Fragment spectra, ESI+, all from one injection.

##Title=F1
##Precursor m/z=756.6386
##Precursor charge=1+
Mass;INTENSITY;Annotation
756.6318;0.41;precursor
738.6255;1.00;C44H84NO7+ loss of H2O
615.5367;0.13;
594.5856;0.06;C38H76NO3+
576.5710;0.50;C38H74NO2+
560.5773;0.03;
558.5620;0.13;C38H72NO+
546.5562;0.02;
264.2687;0.17;C18H34N+
236.2368;0.14;C16H30N+
184.0734;0.02;
//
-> Likely formula C44H85NO8 ([M+H]+, ion C44H86NO8+). Likely class: Sphingolipids. Eluted at 447 s.

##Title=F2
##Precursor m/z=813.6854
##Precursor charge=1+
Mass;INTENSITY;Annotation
813.6800;1.00;precursor
811.0763;0.08;
795.6747;0.16;C47H92N2O5P+ loss of H2O
736.5986;0.01;
672.6002;0.02;
185.1696;0.02;
185.0710;0.03;C11H9N2O+
184.9640;0.05;
184.8515;0.03;
184.0738;0.61;C5H15NO4P+
125.0004;0.05;C2H6O4P+
86.0983;0.02;
//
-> Level 3: SM 42:2;O2 | C47H93N2O6P | [M+H]+. Sum composition; the individual chains are not resolved. Eluted at 474 s.

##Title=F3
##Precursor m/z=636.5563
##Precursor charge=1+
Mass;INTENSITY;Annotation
636.5556;0.29;precursor
619.5300;0.24;C39H71O5+ loss of NH3
601.5190;1.00;C39H69O4+ loss of H2O + NH3
365.3064;0.18;C23H41O3+
339.2903;0.78;C21H39O3+
337.2749;0.67;C21H37O3+
315.2808;0.02;
314.2779;0.04;
313.2749;0.06;C19H37O3+
311.2594;0.19;C19H35O3+
265.2532;0.02;
263.2383;0.03;
//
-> Lipid: DG 18:1_18:2 (C39H70O5, [M+NH4]+). Double-bond positions are not determined. Eluted at 460 s.

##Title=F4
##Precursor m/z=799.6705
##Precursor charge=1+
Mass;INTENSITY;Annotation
799.6663;1.00;precursor
797.1070;0.04;
781.6609;0.07;C46H90N2O5P+ loss of H2O
658.5832;0.13;
657.5771;0.01;
184.0739;0.63;C5H15NO4P+
124.9998;0.03;
//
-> [M+H]+ of SM 41:2;O2, C46H91N2O6P (rule-based lipid annotation). Eluted at 456 s.

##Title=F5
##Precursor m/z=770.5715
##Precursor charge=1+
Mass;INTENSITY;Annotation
770.5668;0.30;precursor
631.1942;0.03;
629.5478;1.00;
627.5352;0.03;
341.3060;0.17;C21H41O3+
332.2960;0.03;
184.0743;0.02;
//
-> [M+H]+ of PE 38:3, C43H80NO8P (rule-based lipid annotation). Sum composition; the individual chains are not resolved. Eluted at 441 s.

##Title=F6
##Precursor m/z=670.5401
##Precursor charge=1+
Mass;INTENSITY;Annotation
670.5418;1.00;precursor
653.5147;0.26;C42H69O5+ loss of NH3
635.6067;0.03;
635.5296;0.04;
635.5037;0.08;C42H67O4+ loss of H2O + NH3
385.2737;0.22;C25H37O3+
361.2756;0.05;C23H37O3+
349.2748;0.03;
325.2741;0.90;C20H37O3+
311.2380;0.11;C22H31O+
293.2253;0.08;C22H29+
269.2241;0.02;
251.2379;0.03;
173.1335;0.02;
//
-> Lipid: DG 17:1_22:6 (C42H68O5, [M+NH4]+). Eluted at 440 s.

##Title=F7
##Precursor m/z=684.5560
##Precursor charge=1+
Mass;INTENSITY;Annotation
684.5557;0.22;precursor
667.5312;0.23;C43H71O5+ loss of NH3
649.5208;0.16;C43H69O4+ loss of H2O + NH3
385.2747;0.26;C25H37O3+
339.2901;1.00;C21H39O3+
311.2381;0.15;C22H31O+
293.2275;0.09;C22H29+
269.2270;0.02;
265.2532;0.03;
227.1796;0.03;
135.1167;0.02;
121.1012;0.02;
//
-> Head-group and chain ions give diacylglycerol: DG 18:1_22:6, C43H70O5, [M+NH4]+. Eluted at 454 s.

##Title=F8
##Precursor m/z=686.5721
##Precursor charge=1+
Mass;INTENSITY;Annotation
686.5718;0.78;precursor
669.5457;0.36;C43H73O5+ loss of NH3
651.5344;0.20;C43H71O4+ loss of H2O + NH3
413.3054;0.05;C27H41O3+
387.2900;0.15;C25H39O3+
365.3050;0.09;C23H41O3+
363.2890;0.10;C23H39O3+
361.2748;0.03;
339.2906;1.00;C21H39O3+
337.2748;0.03;
313.2703;0.24;
295.2435;0.05;C22H31+
271.2419;0.02;
//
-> diacylglycerol; DG 40:6; C43H72O5; [M+NH4]+. Only the total of carbons and double bonds is known. Eluted at 471 s.

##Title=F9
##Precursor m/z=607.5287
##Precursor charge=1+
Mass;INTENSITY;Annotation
607.5281;1.00;precursor
589.5732;0.30;
589.5224;0.65;C38H69O4+ loss of H2O
571.5618;0.04;
515.4824;0.03;C35H63O2+ loss of C3H8O3
353.3066;0.04;C22H41O3+
339.2915;0.54;C21H39O3+
325.2726;0.30;C20H37O3+
311.2603;0.03;C19H35O3+
265.2547;0.03;
263.2607;0.04;
262.2500;0.04;
251.2466;0.06;
236.2408;0.04;
//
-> Likely formula C38H70O5 ([M+H]+, ion C38H71O5+). Likely class: Glycerolipids. Eluted at 473 s.

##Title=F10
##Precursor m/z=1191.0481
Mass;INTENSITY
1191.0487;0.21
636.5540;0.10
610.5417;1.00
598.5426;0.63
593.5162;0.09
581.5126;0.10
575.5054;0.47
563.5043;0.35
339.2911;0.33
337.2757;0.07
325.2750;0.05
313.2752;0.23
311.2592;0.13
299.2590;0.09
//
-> No annotation. Eluted at 464 s.

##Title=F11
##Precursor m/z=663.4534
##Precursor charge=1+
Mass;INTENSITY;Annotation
663.4525;1.00;precursor
661.3337;0.02;
646.5441;0.03;
607.3911;0.81;C38H56O4P+ loss of C4H8
551.3290;0.69;C34H48O4P+
495.2659;0.62;C30H40O4P+
439.2038;0.24;C26H32O4P+
383.1414;0.09;C22H24O4P+
341.2964;0.02;
340.2923;0.03;
339.2893;0.02;
327.0785;0.04;
//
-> C42H63O4P, seen as [M+H]+. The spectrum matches Tris(2,4-di-tert-butylphenyl)phosphate, CC(C)(C)c1ccc(OP(=O)(Oc2ccc(C(C)(C)C)cc2C(C)(C)C)Oc2ccc(C(C)(C)C)cc2C(C)(C)C)c(C(C)(C)C)c1 (MSI level 2). Class: Organic acids and derivatives > Organic phosphoric acids and derivatives. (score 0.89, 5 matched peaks). Eluted at 460 s.

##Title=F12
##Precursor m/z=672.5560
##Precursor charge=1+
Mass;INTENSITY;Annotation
672.5568;0.86;precursor
655.5298;0.26;C42H71O5+ loss of NH3
637.5208;0.18;C42H69O4+ loss of H2O + NH3
495.2657;0.03;
385.2739;0.18;C25H37O3+
363.2909;0.08;C23H39O3+
349.2746;0.09;C22H37O3+
339.2914;0.04;C21H39O3+
337.2774;0.02;
327.2905;1.00;C20H39O3+
325.2758;0.07;C20H37O3+
311.2377;0.09;C22H31O+
293.2276;0.05;C22H29+
//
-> diacylglycerol; DG 39:6; C42H70O5; [M+NH4]+. Eluted at 461 s.

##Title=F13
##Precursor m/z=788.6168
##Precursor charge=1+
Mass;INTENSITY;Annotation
788.6112;1.00;precursor
786.0906;0.10;
605.5499;0.02;C39H73O4+
524.3712;0.04;C26H55NO7P+
506.3585;0.01;
504.3437;0.02;
185.1694;0.03;
185.0693;0.03;
184.9628;0.03;
184.8663;0.01;
184.8525;0.02;
184.0733;0.38;C5H15NO4P+
125.0002;0.05;C2H6O4P+
86.0978;0.02;C5H12N+
//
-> Level 3: PC 36:1 | C44H86NO8P | [M+H]+. Eluted at 443 s.

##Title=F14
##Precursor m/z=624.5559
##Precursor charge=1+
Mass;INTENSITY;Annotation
624.5564;0.20;precursor
607.5312;0.15;C38H71O5+ loss of NH3
589.5188;1.00;C38H69O4+ loss of H2O + NH3
353.3066;0.10;C22H41O3+
339.2902;0.92;C21H39O3+
337.2753;0.08;C21H37O3+
327.2907;0.12;C20H39O3+
325.2748;0.81;C20H37O3+
311.2599;0.09;C19H35O3+
265.2534;0.03;
251.2376;0.03;
135.1175;0.02;
//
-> Fragments are those of a diacylglycerol. Mass fits DG 17:1_18:1, C38H70O5, as [M+NH4]+. Chain lengths come from the fragments; sn-positions and double-bond positions are open. Eluted at 468 s.

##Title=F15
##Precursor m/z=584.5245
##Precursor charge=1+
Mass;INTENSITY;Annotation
584.5251;0.17;precursor
567.4999;0.13;C35H67O5+ loss of NH3
549.4873;1.00;C35H65O4+ loss of H2O + NH3
547.7269;0.02;
339.2896;0.80;C21H39O3+
313.2740;0.60;C19H37O3+
311.2586;0.55;C19H35O3+
285.2424;0.77;C17H33O3+
265.2527;0.03;
211.2053;0.03;
//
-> Level 3: DG 32:1 | C35H66O5 | [M+NH4]+. Eluted at 447 s.

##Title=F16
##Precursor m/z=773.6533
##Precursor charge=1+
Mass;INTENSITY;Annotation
632.5689;1.00;
631.5673;0.11;
184.0740;0.25;C5H15NO4P+
//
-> [M+H]+ of SM 39:1;O2, C44H89N2O6P. Eluted at 459 s.

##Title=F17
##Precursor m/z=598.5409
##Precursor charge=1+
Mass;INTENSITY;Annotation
598.5401;0.15;precursor
581.5150;0.11;C36H69O5+ loss of NH3
563.5020;1.00;C36H67O4+ loss of H2O + NH3
339.2902;0.57;C21H39O3+
327.2903;0.31;C20H39O3+
325.2747;0.48;C20H37O3+
313.2744;0.62;C19H37O3+
311.2592;0.22;C19H35O3+
299.2590;0.57;C18H35O3+
//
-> DG 33:1, C36H68O5, [M+NH4]+; diacylglycerol by its class-specific fragments. Eluted at 468 s.

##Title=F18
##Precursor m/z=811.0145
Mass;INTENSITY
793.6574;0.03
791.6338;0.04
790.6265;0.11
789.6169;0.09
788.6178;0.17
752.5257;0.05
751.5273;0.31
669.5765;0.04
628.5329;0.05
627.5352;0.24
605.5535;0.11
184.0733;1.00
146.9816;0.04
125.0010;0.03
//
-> No confident match or formula. Eluted at 443 s.

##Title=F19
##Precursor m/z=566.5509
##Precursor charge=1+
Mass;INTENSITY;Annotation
566.5518;0.20;precursor
548.5406;1.00;C36H70NO2+ loss of H2O
530.5311;0.18;C36H68NO+ loss of 2 H2O
518.5295;0.05;C35H68NO+ loss of CH4O2
284.2955;0.02;
282.2798;0.17;C18H36NO+
264.2693;0.99;C18H34N+
252.2689;0.11;C17H34N+
236.2378;0.12;C16H30N+
//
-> Head-group and chain ions give ceramide: Cer 18:1;O2/18:0, C36H71NO3, [M+H]+. Eluted at 450 s.

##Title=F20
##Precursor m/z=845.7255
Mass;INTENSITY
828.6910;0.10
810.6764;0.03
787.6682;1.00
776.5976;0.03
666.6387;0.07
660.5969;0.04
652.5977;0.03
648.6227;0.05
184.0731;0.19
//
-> Not annotated. Eluted at 474 s.

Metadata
Organism or sample type: Homo sapiens
Method: positive mode QTOF
Strain: HepG2
Material: cultured liver cells
Data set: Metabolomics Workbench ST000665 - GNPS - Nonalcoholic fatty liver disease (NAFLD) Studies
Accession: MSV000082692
